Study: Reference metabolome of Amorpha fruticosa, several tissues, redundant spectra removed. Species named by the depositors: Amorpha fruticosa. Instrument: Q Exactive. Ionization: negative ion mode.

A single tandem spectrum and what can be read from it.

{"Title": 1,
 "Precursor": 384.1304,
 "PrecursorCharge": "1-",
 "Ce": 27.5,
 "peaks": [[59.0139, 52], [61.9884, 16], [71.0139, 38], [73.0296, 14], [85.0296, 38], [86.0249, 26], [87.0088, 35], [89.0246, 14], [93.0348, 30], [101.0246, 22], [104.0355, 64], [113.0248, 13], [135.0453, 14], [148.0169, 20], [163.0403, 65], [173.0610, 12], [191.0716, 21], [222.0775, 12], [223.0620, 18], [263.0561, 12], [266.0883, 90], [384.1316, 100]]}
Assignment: Best ion formula, uncertain: C17H22NO9-.
